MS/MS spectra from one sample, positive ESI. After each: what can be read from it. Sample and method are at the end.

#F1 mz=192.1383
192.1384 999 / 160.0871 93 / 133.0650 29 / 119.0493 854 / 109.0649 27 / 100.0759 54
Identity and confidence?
The ion is C12H18NO+. Class: Benzene and substituted derivatives. (p = 1.00). Retention time: 110 s.
Peaks:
  m/z 192.1384 C12H18NO+ (precursor)
  m/z 119.0493 C8H7O+ loss of C4H11N
  m/z 100.0759 C5H10NO+ loss of C7H8

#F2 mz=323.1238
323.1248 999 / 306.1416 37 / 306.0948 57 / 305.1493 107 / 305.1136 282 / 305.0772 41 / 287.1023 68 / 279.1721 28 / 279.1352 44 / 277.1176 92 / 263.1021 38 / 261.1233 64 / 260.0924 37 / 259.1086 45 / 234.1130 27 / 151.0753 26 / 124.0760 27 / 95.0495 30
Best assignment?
The ion is C15H19N2O6+. (p = 0.99). Retention time: 90 s.
Peaks:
  m/z 323.1248 C15H19N2O6+ (precursor)
  m/z 305.1136 C15H17N2O5+ loss of H2O
  m/z 287.1023 C15H15N2O4+ loss of 2 H2O
  m/z 277.1176 C14H17N2O4+ loss of CH2O2
  m/z 263.1021 C13H15N2O4+ loss of C2H4O2
  m/z 261.1233 C14H17N2O3+ loss of CH2O3
  m/z 260.0924 C14H14NO4+ loss of CH5NO2
  m/z 259.1086 C14H15N2O3+ loss of CH2O2 + H2O
  m/z 234.1130 C13H16NO3+ loss of C2H3NO3
  m/z 151.0753 C9H11O2+
  m/z 124.0760 C7H10NO+
  m/z 95.0495 C6H7O+

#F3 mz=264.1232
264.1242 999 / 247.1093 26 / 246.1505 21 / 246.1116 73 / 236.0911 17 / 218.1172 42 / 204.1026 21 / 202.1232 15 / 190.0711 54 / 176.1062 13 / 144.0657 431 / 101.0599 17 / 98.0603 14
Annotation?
Likely formula C14H17NO4 ([M+H]+, ion C14H18NO4+). (p = 0.77). Retention time: 93 s.
Peaks:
  m/z 264.1242 C14H18NO4+ (precursor)
  m/z 246.1116 C14H16NO3+ loss of H2O
  m/z 218.1172 C13H16NO2+ loss of CH2O2
  m/z 204.1026 C12H14NO2+ loss of C2H4O2
  m/z 144.0657 C6H10NO3+
Possible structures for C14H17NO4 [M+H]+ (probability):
  2-morpholin-4-yl-4-oxo-4-phenylbutanoic acid, O=C(CC(C(=O)O)N1CCOCC1)c1ccccc1 (0.31)
  other (0.69)

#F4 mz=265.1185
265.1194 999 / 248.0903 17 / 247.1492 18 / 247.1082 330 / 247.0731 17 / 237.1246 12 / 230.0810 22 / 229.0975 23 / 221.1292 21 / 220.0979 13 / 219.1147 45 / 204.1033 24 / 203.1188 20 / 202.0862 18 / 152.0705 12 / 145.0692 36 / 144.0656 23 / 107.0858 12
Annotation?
The ion is C13H17N2O4+. (p = 1.00). Retention time: 97 s.
Peaks:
  m/z 265.1194 C13H17N2O4+ (precursor)
  m/z 247.1082 C13H15N2O3+ loss of H2O
  m/z 230.0810 C13H12NO3+ loss of H2O + NH3
  m/z 229.0975 C13H13N2O2+ loss of 2 H2O
  m/z 221.1292 C12H17N2O2+ loss of CO2
  m/z 203.1188 C12H15N2O+ loss of CH2O3
  m/z 202.0862 C12H12NO2+ loss of CH5NO2
  m/z 144.0656 C6H10NO3+

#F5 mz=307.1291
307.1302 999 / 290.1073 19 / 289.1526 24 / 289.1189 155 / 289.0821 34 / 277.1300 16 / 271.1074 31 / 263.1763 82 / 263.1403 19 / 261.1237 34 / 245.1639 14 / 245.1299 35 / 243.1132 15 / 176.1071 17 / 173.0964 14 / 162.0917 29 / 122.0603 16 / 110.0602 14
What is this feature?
The ion is C15H19N2O5+. (p = 1.00). Retention time: 97 s.
Peaks:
  m/z 307.1302 C15H19N2O5+ (precursor)
  m/z 289.1189 C15H17N2O4+ loss of H2O
  m/z 271.1074 C15H15N2O3+ loss of 2 H2O
  m/z 261.1237 C14H17N2O3+ loss of CH2O2
  m/z 243.1132 C14H15N2O2+ loss of CH2O2 + H2O
  m/z 176.1071 C11H14NO+
  m/z 173.0964 C12H13O+
  m/z 162.0917 C10H12NO+
  m/z 122.0603 C7H8NO+
  m/z 110.0602 C6H8NO+

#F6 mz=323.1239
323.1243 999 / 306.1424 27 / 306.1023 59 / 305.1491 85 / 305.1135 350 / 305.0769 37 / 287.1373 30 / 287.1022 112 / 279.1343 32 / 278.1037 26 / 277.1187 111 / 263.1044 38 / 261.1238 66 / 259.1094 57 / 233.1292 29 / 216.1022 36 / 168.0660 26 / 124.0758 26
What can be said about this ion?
The ion is C15H19N2O6+. (p = 0.99). Retention time: 103 s.
Peaks:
  m/z 323.1243 C15H19N2O6+ (precursor)
  m/z 305.1135 C15H17N2O5+ loss of H2O
  m/z 287.1022 C15H15N2O4+ loss of 2 H2O
  m/z 279.1343 C14H19N2O4+ loss of CO2
  m/z 277.1187 C14H17N2O4+ loss of CH2O2
  m/z 261.1238 C14H17N2O3+ loss of CH2O3
  m/z 233.1292 C13H17N2O2+ loss of C2H2O4
  m/z 216.1022 C13H14NO2+
  m/z 168.0660 C8H10NO3+
  m/z 124.0758 C7H10NO+

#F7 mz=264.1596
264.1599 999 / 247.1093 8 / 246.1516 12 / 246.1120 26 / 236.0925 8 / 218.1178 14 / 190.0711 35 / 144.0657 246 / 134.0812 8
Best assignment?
The ion is C15H22NO3+. (p = 0.94). Retention time: 95 s.
Peaks:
  m/z 264.1599 C15H22NO3+ (precursor)
  m/z 218.1178 C13H16NO2+ loss of C2H6O
  m/z 144.0657 C6H10NO3+

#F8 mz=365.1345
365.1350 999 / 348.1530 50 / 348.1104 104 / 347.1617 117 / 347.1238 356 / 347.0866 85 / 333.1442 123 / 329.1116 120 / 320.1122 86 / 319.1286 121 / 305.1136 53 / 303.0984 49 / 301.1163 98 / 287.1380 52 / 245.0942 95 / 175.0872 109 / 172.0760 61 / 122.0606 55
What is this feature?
The ion is C17H21N2O7+. (p = 0.95). Retention time: 111 s.
Peaks:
  m/z 365.1350 C17H21N2O7+ (precursor)
  m/z 347.1238 C17H19N2O6+ loss of H2O
  m/z 320.1122 C16H18NO6+ loss of CH3NO
  m/z 319.1286 C16H19N2O5+ loss of CH2O2
  m/z 305.1136 C15H17N2O5+ loss of C2H4O2
  m/z 303.0984 C15H15N2O5+ loss of C2H6O2
  m/z 301.1163 C13H19NO7+•
  m/z 175.0872 C10H11N2O+
  m/z 172.0760 C11H10NO+
  m/z 122.0606 C7H8NO+
Possible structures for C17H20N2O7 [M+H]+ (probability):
  O=C(O)CCCC(NC(Cc1c[nH]c2ccc(O)cc12)C(=O)O)C(=O)O (0.07)
  O=CC(O)C(O)C(O)C(O)C1NC(C(=O)O)Cc2c1[nH]c1ccccc21 (in silico) (0.04)
  other (0.89)

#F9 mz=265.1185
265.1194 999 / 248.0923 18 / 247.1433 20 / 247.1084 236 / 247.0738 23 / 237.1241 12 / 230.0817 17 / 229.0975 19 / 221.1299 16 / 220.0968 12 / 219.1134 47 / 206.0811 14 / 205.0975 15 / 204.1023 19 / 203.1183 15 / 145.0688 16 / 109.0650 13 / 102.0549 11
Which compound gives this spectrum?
The ion is C13H17N2O4+. (p = 0.99). Retention time: 91 s.
Peaks:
  m/z 265.1194 C13H17N2O4+ (precursor)
  m/z 248.0923 C13H14NO4+ loss of NH3
  m/z 247.1084 C13H15N2O3+ loss of H2O
  m/z 237.1241 C12H17N2O3+ loss of CO
  m/z 230.0817 C13H12NO3+ loss of H2O + NH3
  m/z 229.0975 C13H13N2O2+ loss of 2 H2O
  m/z 220.0968 C12H14NO3+ loss of CH3NO
  m/z 219.1134 C12H15N2O2+ loss of CH2O2
  m/z 206.0811 C11H12NO3+ loss of C2H5NO
  m/z 205.0975 C11H13N2O2+ loss of C2H4O2
  m/z 204.1023 C12H14NO2+ loss of CH3NO2
  m/z 203.1183 C12H15N2O+ loss of CH2O3
  m/z 109.0650 C7H9O+
  m/z 102.0549 C4H8NO2+

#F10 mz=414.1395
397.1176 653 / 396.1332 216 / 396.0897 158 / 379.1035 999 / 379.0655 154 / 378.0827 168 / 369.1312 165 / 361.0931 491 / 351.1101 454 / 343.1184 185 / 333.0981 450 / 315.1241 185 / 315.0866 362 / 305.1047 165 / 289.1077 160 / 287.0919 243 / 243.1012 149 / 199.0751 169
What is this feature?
Likely formula C18H20O10 ([M+NH4]+, ion C18H24NO10+). (p = 0.97). Retention time: 87 s.
Peaks:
  m/z 379.1035 C18H19O9+ loss of H2O + NH3
  m/z 361.0931 C18H17O8+ loss of 2 H2O + NH3
  m/z 333.0981 C17H17O7+ loss of CH7NO3
  m/z 315.0866 C17H15O6+ loss of CH9NO4
  m/z 289.1077 C16H17O5+
  m/z 287.0919 C16H15O5+
  m/z 243.1012 C15H15O3+
  m/z 199.0751 C13H11O2+

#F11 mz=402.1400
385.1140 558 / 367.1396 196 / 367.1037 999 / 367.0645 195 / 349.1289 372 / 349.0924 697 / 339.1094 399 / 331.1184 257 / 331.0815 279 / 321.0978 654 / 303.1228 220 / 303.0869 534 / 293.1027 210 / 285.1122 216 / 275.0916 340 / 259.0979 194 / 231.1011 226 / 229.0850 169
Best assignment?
Likely formula C17H20O10 ([M+NH4]+, ion C17H24NO10+). (p = 0.93). Retention time: 113 s.
Peaks:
  m/z 385.1140 C17H21O10+ loss of NH3
  m/z 367.1037 C17H19O9+ loss of H2O + NH3
  m/z 349.0924 C17H17O8+ loss of 2 H2O + NH3
  m/z 331.0815 C17H15O7+ loss of H9NO3
  m/z 321.0978 C16H17O7+ loss of CH7NO3
  m/z 303.0869 C16H15O6+ loss of CH9NO4
  m/z 293.1027 C15H17O6+
  m/z 275.0916 C15H15O5+
  m/z 231.1011 C14H15O3+

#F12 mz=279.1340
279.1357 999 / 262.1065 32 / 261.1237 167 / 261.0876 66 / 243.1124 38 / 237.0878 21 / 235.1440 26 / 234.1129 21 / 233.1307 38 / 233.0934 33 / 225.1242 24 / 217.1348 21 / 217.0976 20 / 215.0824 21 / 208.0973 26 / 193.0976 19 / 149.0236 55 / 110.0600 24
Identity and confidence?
The ion is C14H19N2O4+. (p = 0.94). Retention time: 102 s.
Peaks:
  m/z 279.1357 C14H19N2O4+ (precursor)
  m/z 261.1237 C14H17N2O3+ loss of H2O
  m/z 243.1124 C14H15N2O2+ loss of 2 H2O
  m/z 237.0878 C11H13N2O4+ loss of C3H6
  m/z 235.1440 C13H19N2O2+ loss of CO2
  m/z 234.1129 C13H16NO3+ loss of CH3NO
  m/z 225.1242 C11H17N2O3+ loss of C3H2O
  m/z 217.0976 C12H13N2O2+ loss of C2H6O2
  m/z 215.0824 C12H11N2O2+ loss of C2H8O2
  m/z 208.0973 C11H14NO3+ loss of C3H5NO
  m/z 193.0976 C10H13N2O2+ loss of C4H6O2
  m/z 149.0236 C8H5O3+
  m/z 110.0600 C6H8NO+

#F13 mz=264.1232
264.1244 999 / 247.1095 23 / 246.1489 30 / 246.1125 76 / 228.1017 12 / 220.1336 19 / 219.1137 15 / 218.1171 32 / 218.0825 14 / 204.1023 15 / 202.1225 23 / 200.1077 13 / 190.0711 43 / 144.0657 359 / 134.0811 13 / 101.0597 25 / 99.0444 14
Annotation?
Likely formula C14H17NO4 ([M+H]+, ion C14H18NO4+). (p = 0.76). Retention time: 101 s.
Peaks:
  m/z 264.1244 C14H18NO4+ (precursor)
  m/z 246.1125 C14H16NO3+ loss of H2O
  m/z 220.1336 C13H18NO2+ loss of CO2
  m/z 218.1171 C13H16NO2+ loss of CH2O2
  m/z 204.1023 C12H14NO2+ loss of C2H4O2
  m/z 202.1225 C13H16NO+ loss of CH2O3
  m/z 144.0657 C6H10NO3+
  m/z 101.0597 C5H9O2+
Possible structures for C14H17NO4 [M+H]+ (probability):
  2-morpholin-4-yl-4-oxo-4-phenylbutanoic acid, O=C(CC(C(=O)O)N1CCOCC1)c1ccccc1 (0.31)
  other (0.69)

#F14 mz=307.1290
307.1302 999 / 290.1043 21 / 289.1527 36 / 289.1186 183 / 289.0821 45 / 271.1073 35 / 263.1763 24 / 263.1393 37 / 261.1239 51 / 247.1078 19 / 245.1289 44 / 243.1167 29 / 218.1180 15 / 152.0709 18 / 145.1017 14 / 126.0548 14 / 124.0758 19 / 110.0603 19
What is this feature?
The ion is C15H19N2O5+. (p = 1.00). Retention time: 103 s.
Peaks:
  m/z 307.1302 C15H19N2O5+ (precursor)
  m/z 289.1186 C15H17N2O4+ loss of H2O
  m/z 271.1073 C15H15N2O3+ loss of 2 H2O
  m/z 263.1393 C14H19N2O3+ loss of CO2
  m/z 261.1239 C14H17N2O3+ loss of CH2O2
  m/z 247.1078 C13H15N2O3+ loss of C2H4O2
  m/z 245.1289 C14H17N2O2+ loss of CH2O3
  m/z 218.1180 C13H16NO2+ loss of C2H3NO3
  m/z 152.0709 C8H10NO2+
  m/z 145.1017 C11H13+
  m/z 126.0548 C6H8NO2+
  m/z 124.0758 C7H10NO+
  m/z 110.0603 C6H8NO+

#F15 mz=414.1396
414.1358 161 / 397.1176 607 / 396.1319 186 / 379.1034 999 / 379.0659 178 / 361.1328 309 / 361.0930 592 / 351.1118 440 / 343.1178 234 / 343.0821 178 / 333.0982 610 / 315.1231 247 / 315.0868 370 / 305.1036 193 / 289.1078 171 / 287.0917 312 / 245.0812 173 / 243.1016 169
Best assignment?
Likely formula C18H20O10 ([M+NH4]+, ion C18H24NO10+). (p = 0.97). Retention time: 102 s.
Peaks:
  m/z 414.1358 C18H24NO10+ (precursor)
  m/z 379.1034 C18H19O9+ loss of H2O + NH3
  m/z 361.0930 C18H17O8+ loss of 2 H2O + NH3
  m/z 343.0821 C18H15O7+ loss of H9NO3
  m/z 315.0868 C17H15O6+ loss of CH9NO4
  m/z 289.1078 C16H17O5+
  m/z 287.0917 C16H15O5+
  m/z 245.0812 C14H13O4+
  m/z 243.1016 C15H15O3+

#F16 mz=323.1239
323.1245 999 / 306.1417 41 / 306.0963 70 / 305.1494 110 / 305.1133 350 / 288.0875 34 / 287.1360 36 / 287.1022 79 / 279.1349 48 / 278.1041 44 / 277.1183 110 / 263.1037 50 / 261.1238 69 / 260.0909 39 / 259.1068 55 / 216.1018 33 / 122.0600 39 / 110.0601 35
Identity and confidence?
The ion is C15H19N2O6+. (p = 0.99). Retention time: 115 s.
Peaks:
  m/z 323.1245 C15H19N2O6+ (precursor)
  m/z 305.1133 C15H17N2O5+ loss of H2O
  m/z 288.0875 C15H14NO5+ loss of H2O + NH3
  m/z 287.1022 C15H15N2O4+ loss of 2 H2O
  m/z 279.1349 C14H19N2O4+ loss of CO2
  m/z 277.1183 C14H17N2O4+ loss of CH2O2
  m/z 263.1037 C13H15N2O4+ loss of C2H4O2
  m/z 261.1238 C14H17N2O3+ loss of CH2O3
  m/z 260.0909 C14H14NO4+ loss of CH5NO2
  m/z 216.1018 C13H14NO2+
  m/z 122.0600 C7H8NO+
  m/z 110.0601 C6H8NO+

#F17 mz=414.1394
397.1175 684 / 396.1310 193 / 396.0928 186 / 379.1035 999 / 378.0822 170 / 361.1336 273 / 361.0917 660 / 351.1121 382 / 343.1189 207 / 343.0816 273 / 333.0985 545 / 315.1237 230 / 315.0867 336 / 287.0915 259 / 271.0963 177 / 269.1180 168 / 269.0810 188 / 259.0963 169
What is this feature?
Likely formula C18H20O10 ([M+NH4]+, ion C18H24NO10+). (p = 0.97). Retention time: 94 s.
Peaks:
  m/z 379.1035 C18H19O9+ loss of H2O + NH3
  m/z 361.0917 C18H17O8+ loss of 2 H2O + NH3
  m/z 343.0816 C18H15O7+ loss of H9NO3
  m/z 315.0867 C17H15O6+ loss of CH9NO4
  m/z 287.0915 C16H15O5+
  m/z 271.0963 C16H15O4+
  m/z 269.1180 C17H17O3+
  m/z 269.0810 C16H13O4+
  m/z 259.0963 C15H15O4+

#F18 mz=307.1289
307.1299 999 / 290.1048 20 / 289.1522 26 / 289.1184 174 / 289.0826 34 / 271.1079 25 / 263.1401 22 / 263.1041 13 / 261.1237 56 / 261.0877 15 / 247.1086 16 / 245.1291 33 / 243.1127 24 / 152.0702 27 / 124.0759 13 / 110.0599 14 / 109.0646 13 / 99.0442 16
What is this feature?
The ion is C15H19N2O5+. Possibly formed in the source. (p = 1.00). Retention time: 109 s.
Peaks:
  m/z 307.1299 C15H19N2O5+ (precursor)
  m/z 289.1184 C15H17N2O4+ loss of H2O
  m/z 271.1079 C15H15N2O3+ loss of 2 H2O
  m/z 263.1401 C14H19N2O3+ loss of CO2
  m/z 261.1237 C14H17N2O3+ loss of CH2O2
  m/z 261.0877 C13H13N2O4+ loss of C2H6O
  m/z 247.1086 C13H15N2O3+ loss of C2H4O2
  m/z 245.1291 C14H17N2O2+ loss of CH2O3
  m/z 243.1127 C14H15N2O2+ loss of CH2O2 + H2O
  m/z 152.0702 C8H10NO2+
  m/z 124.0759 C7H10NO+
  m/z 110.0599 C6H8NO+
  m/z 109.0646 C7H9O+
  m/z 99.0442 C5H7O2+

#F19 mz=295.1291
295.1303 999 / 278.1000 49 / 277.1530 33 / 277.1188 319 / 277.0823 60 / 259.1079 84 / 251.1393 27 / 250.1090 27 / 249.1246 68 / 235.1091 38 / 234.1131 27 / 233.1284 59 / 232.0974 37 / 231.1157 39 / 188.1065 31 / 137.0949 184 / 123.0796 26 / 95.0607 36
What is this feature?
The ion is C14H19N2O5+. (p = 1.00). Retention time: 101 s.
Peaks:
  m/z 295.1303 C14H19N2O5+ (precursor)
  m/z 277.1188 C14H17N2O4+ loss of H2O
  m/z 259.1079 C14H15N2O3+ loss of 2 H2O
  m/z 251.1393 C13H19N2O3+ loss of CO2
  m/z 234.1131 C13H16NO3+ loss of CH3NO2
  m/z 233.1284 C13H17N2O2+ loss of CH2O3
  m/z 232.0974 C13H14NO3+ loss of CH5NO2
  m/z 188.1065 C12H14NO+
  m/z 123.0796 C8H11O+
  m/z 95.0607 C5H7N2+

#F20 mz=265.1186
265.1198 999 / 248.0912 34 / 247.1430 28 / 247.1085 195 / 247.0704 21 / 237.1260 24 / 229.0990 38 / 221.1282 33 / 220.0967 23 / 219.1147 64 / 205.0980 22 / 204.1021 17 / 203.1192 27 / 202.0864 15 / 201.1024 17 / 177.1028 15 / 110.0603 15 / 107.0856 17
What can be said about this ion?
The ion is C13H17N2O4+. (p = 1.00). Retention time: 104 s.
Peaks:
  m/z 265.1198 C13H17N2O4+ (precursor)
  m/z 248.0912 C13H14NO4+ loss of NH3
  m/z 247.1085 C13H15N2O3+ loss of H2O
  m/z 221.1282 C12H17N2O2+ loss of CO2
  m/z 220.0967 C12H14NO3+ loss of CH3NO
  m/z 205.0980 C11H13N2O2+ loss of C2H4O2
  m/z 204.1021 C12H14NO2+ loss of CH3NO2
  m/z 202.0864 C12H12NO2+ loss of CH5NO2
  m/z 201.1024 C12H13N2O+ loss of CH2O2 + H2O
  m/z 177.1028 C10H13N2O+ loss of C3H4O3
  m/z 110.0603 C6H8NO+
  m/z 107.0856 C8H11+

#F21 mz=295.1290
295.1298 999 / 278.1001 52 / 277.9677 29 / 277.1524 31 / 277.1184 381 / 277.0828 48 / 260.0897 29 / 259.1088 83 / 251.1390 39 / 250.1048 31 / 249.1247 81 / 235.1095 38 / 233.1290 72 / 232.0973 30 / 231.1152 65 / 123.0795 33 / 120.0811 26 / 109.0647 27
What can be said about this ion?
The ion is C14H19N2O5+. (p = 0.99). Retention time: 113 s.
Peaks:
  m/z 295.1298 C14H19N2O5+ (precursor)
  m/z 277.1184 C14H17N2O4+ loss of H2O
  m/z 259.1088 C14H15N2O3+ loss of 2 H2O
  m/z 251.1390 C13H19N2O3+ loss of CO2
  m/z 233.1290 C13H17N2O2+ loss of CH2O3
  m/z 232.0973 C13H14NO3+ loss of CH5NO2
  m/z 123.0795 C8H11O+
  m/z 120.0811 C8H10N+
  m/z 109.0647 C7H9O+

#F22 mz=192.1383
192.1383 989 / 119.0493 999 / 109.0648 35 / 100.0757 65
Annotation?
The ion is C12H18NO+. Class: Benzene and substituted derivatives. (p = 1.00). Retention time: 92 s.
Peaks:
  m/z 192.1383 C12H18NO+ (precursor)
  m/z 119.0493 C8H7O+ loss of C4H11N
  m/z 100.0757 C5H10NO+ loss of C7H8

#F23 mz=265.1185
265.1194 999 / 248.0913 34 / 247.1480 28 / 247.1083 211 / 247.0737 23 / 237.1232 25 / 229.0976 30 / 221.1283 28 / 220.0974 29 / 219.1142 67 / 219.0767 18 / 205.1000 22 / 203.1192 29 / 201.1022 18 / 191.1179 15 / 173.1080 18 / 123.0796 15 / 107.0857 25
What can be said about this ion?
The ion is C13H17N2O4+. (p = 0.99). Retention time: 110 s.
Peaks:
  m/z 265.1194 C13H17N2O4+ (precursor)
  m/z 248.0913 C13H14NO4+ loss of NH3
  m/z 247.1083 C13H15N2O3+ loss of H2O
  m/z 237.1232 C12H17N2O3+ loss of CO
  m/z 229.0976 C13H13N2O2+ loss of 2 H2O
  m/z 221.1283 C12H17N2O2+ loss of CO2
  m/z 220.0974 C12H14NO3+ loss of CH3NO
  m/z 219.0767 C11H11N2O3+ loss of C2H6O
  m/z 201.1022 C12H13N2O+ loss of CH2O2 + H2O
  m/z 191.1179 C11H15N2O+ loss of C2H2O3
  m/z 173.1080 C11H13N2+ loss of C2H4O4
  m/z 123.0796 C8H11O+
  m/z 107.0857 C8H11+

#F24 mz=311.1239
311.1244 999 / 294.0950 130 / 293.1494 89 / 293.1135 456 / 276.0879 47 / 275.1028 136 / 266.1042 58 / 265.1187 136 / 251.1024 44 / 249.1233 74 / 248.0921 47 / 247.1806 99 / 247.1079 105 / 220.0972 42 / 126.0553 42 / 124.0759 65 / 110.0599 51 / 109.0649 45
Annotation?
Likely formula C14H18N2O6 ([M+H]+, ion C14H19N2O6+). (p = 0.85). Retention time: 91 s.
Peaks:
  m/z 311.1244 C14H19N2O6+ (precursor)
  m/z 293.1135 C14H17N2O5+ loss of H2O
  m/z 275.1028 C14H15N2O4+ loss of 2 H2O
  m/z 265.1187 C13H17N2O4+ loss of CH2O2
  m/z 251.1024 C12H15N2O4+ loss of C2H4O2
  m/z 249.1233 C13H17N2O3+ loss of CH2O3
  m/z 248.0921 C13H14NO4+ loss of CH5NO2
  m/z 247.1079 C13H15N2O3+ loss of CH2O2 + H2O
  m/z 220.0972 C12H14NO3+ loss of C2H5NO3
  m/z 126.0553 C6H8NO2+
  m/z 124.0759 C7H10NO+
  m/z 110.0599 C6H8NO+
  m/z 109.0649 C7H9O+

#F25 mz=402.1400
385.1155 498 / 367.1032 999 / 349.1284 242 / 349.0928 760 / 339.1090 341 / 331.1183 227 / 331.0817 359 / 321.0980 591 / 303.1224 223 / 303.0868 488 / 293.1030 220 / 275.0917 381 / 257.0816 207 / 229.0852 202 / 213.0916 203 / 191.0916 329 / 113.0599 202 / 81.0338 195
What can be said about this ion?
Likely formula C17H20O10 ([M+NH4]+, ion C17H24NO10+). (p = 0.97). Retention time: 95 s.
Peaks:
  m/z 367.1032 C17H19O9+ loss of H2O + NH3
  m/z 349.0928 C17H17O8+ loss of 2 H2O + NH3
  m/z 331.0817 C17H15O7+ loss of H9NO3
  m/z 321.0980 C16H17O7+ loss of CH7NO3
  m/z 303.0868 C16H15O6+ loss of CH9NO4
  m/z 293.1030 C15H17O6+
  m/z 275.0917 C15H15O5+
  m/z 257.0816 C15H13O4+
  m/z 229.0852 C14H13O3+
  m/z 213.0916 C14H13O2+
  m/z 191.0916 C8H15O5+
  m/z 113.0599 C6H9O2+
  m/z 81.0338 C5H5O+

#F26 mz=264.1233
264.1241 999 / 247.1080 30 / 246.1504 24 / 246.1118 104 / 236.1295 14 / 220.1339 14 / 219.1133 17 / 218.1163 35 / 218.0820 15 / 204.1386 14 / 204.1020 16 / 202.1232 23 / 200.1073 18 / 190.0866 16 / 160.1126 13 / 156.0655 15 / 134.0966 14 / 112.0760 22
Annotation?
The ion is C14H18NO4+. (p = 1.00). Retention time: 111 s.
Peaks:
  m/z 264.1241 C14H18NO4+ (precursor)
  m/z 246.1118 C14H16NO3+ loss of H2O
  m/z 220.1339 C13H18NO2+ loss of CO2
  m/z 218.0820 C12H12NO3+ loss of C2H6O
  m/z 204.1020 C12H14NO2+ loss of C2H4O2
  m/z 202.1232 C13H16NO+ loss of CH2O3
  m/z 200.1073 C13H14NO+ loss of CH2O2 + H2O
  m/z 190.0866 C11H12NO2+ loss of C3H6O2
  m/z 160.1126 C11H14N+
  m/z 156.0655 C7H10NO3+
  m/z 134.0966 C9H12N+
  m/z 112.0760 C6H10NO+

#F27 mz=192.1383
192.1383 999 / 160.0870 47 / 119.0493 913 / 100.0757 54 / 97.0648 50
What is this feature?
The ion is C12H18NO+. (p = 1.00). Retention time: 104 s.
Peaks:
  m/z 192.1383 C12H18NO+ (precursor)
  m/z 119.0493 C8H7O+ loss of C4H11N
  m/z 100.0757 C5H10NO+ loss of C7H8
  m/z 97.0648 C6H9O+ loss of C6H9N

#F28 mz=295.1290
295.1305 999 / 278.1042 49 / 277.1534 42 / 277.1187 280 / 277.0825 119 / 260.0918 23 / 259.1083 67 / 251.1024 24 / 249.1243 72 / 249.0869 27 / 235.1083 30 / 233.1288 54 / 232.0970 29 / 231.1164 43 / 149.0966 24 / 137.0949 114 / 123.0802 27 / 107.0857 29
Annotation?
The ion is C14H19N2O5+. (p = 1.00). Retention time: 95 s.
Peaks:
  m/z 295.1305 C14H19N2O5+ (precursor)
  m/z 277.1187 C14H17N2O4+ loss of H2O
  m/z 260.0918 C14H14NO4+ loss of H2O + NH3
  m/z 259.1083 C14H15N2O3+ loss of 2 H2O
  m/z 251.1024 C12H15N2O4+ loss of C2H4O
  m/z 249.1243 C13H17N2O3+ loss of CH2O2
  m/z 249.0869 C12H13N2O4+ loss of C2H6O
  m/z 235.1083 C12H15N2O3+ loss of C2H4O2
  m/z 233.1288 C13H17N2O2+ loss of CH2O3
  m/z 232.0970 C13H14NO3+ loss of CH5NO2
  m/z 149.0966 C10H13O+
  m/z 123.0802 C8H11O+
  m/z 107.0857 C8H11+

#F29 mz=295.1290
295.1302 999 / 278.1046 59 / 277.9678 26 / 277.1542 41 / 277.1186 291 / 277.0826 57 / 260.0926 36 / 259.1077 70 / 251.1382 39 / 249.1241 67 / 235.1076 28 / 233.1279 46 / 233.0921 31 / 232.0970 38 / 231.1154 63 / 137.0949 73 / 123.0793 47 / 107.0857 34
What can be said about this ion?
The ion is C14H19N2O5+. (p = 1.00). Retention time: 108 s.
Peaks:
  m/z 295.1302 C14H19N2O5+ (precursor)
  m/z 277.1186 C14H17N2O4+ loss of H2O
  m/z 260.0926 C14H14NO4+ loss of H2O + NH3
  m/z 259.1077 C14H15N2O3+ loss of 2 H2O
  m/z 251.1382 C13H19N2O3+ loss of CO2
  m/z 249.1241 C13H17N2O3+ loss of CH2O2
  m/z 235.1076 C12H15N2O3+ loss of C2H4O2
  m/z 233.1279 C13H17N2O2+ loss of CH2O3
  m/z 233.0921 C12H13N2O3+ loss of C2H6O2
  m/z 232.0970 C13H14NO3+ loss of CH5NO2
  m/z 107.0857 C8H11+

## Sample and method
Source given for the study: environmental samples
MS platform: Q Exactive
Preparation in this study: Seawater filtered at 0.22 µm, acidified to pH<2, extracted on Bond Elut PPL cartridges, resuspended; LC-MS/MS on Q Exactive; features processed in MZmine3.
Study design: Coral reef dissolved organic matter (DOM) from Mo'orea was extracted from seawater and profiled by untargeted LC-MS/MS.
Setting: coral reef, Mo'orea
Method: Q Exactive LC-MS/MS, PPL extract
Material: seawater DOM (PPL extract)
Project: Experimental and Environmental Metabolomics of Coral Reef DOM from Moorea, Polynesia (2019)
